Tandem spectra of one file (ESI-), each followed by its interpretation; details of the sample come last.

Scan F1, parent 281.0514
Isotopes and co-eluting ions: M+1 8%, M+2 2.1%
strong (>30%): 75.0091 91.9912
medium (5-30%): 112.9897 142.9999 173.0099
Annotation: The ion is C9H13O10-. This ion alone may not settle the call. Retention 2.1 min. CE 53.
Peak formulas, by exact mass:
75.0091: C2H3O3-
173.0099: C6H5O6-

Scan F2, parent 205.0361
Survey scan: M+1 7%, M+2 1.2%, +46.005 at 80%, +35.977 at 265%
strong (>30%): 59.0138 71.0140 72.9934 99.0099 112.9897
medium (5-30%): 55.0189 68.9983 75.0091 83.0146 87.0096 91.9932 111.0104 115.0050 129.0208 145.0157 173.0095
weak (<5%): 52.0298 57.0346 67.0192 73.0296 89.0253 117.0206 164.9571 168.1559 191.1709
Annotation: The ion is C7H9O7-. Retention 2.1 min. CE 53.
Peak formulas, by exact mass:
55.0189: C3H3O-
59.0138: C2H3O2-
68.9983: C3HO2-
71.0140: C3H3O2-
72.9934: C2HO3-
73.0296: C3H5O2-
75.0091: C2H3O3-
83.0146: C4H3O2-
87.0096: C3H3O3-
89.0253: C3H5O3-
173.0095: C6H5O6-

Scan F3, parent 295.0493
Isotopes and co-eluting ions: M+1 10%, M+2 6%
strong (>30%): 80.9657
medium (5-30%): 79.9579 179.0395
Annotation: Likely formula C10H16O8S ([M-H]-, ion C10H15O8S-). Retention 2.4 min. CE 53.
Peak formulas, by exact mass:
80.9657: HO3S-
179.0395: C6H11O4S-

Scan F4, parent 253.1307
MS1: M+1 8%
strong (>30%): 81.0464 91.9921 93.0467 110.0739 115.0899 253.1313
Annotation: Likely formula C11H18N4O3 ([M-H]-, ion C11H17N4O3-). Likely class: Carboxylic acids and derivatives. Retention 15.8 min. CE 53.
Peak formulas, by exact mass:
81.0464: C4H5N2-
93.0467: C5H5N2-
253.1313: precursor
Chance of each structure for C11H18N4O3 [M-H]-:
valylhistidine, CC(C)C(N)C(=O)NC(Cc1cnc[nH]1)C(=O)O 0.48
something else 0.52

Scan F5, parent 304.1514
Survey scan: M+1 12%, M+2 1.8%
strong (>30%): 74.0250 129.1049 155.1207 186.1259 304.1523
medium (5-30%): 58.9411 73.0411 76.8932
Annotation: Likely formula C12H23N3O6 ([M-H]-, ion C12H22N3O6-). Retention 11.1 min. CE 53.
Peak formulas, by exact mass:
73.0411: C2H5N2O-
74.0250: C2H4NO2-
186.1259: C8H16N3O2-
304.1523: precursor
Chance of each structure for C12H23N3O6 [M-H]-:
Ser-Val-Thr, CC(C)C(NC(=O)C(N)CO)C(=O)NC(C(=O)O)C(C)O 0.25
Thr-Val-Ser, CC(C)C(NC(=O)C(N)C(C)O)C(=O)NC(CO)C(=O)O 0.05
something else 0.70

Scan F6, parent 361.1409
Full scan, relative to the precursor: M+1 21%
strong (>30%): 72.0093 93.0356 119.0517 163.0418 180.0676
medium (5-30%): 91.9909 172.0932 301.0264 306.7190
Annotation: The ion is C18H21N2O6-. Likely class: Carboxylic acids and derivatives. Retention 9.9 min. CE 53.
Peak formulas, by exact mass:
72.0093: C2H2NO2-
93.0356: C6H5O-
180.0676: C9H10NO3-

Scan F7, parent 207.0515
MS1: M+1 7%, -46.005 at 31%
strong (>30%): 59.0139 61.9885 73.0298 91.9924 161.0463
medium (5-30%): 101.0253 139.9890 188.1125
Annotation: The ion is C7H11O7-. Retention 25.7 min. CE 53.
Peak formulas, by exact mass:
59.0139: C2H3O2-
73.0298: C3H5O2-
101.0253: C4H5O3-
161.0463: C6H9O5-

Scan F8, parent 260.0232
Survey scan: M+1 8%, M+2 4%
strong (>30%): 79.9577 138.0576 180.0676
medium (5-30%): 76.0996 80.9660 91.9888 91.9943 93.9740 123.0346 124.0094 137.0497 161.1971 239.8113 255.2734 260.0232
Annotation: Likely formula C9H11NO6S ([M-H]-, ion C9H10NO6S-). Retention 1.7 min. CE 53.
Peak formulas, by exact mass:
80.9660: HO3S-
180.0676: C9H10NO3-
260.0232: precursor

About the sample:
Organism or sample type: Mus musculus
MS platform: Thermo Q Exactive Orbitrap
Time: 4 h after injection
Dose: 3 µg per mouse
Treatment: intracerebroventricular leptin
Material: duodenum intestinal content
Run details: chromatography: HILIC; Merck SeQuant ZIC-HILIC (150 x 2.1 mm, 5 µm); treatment group: Leptin
Data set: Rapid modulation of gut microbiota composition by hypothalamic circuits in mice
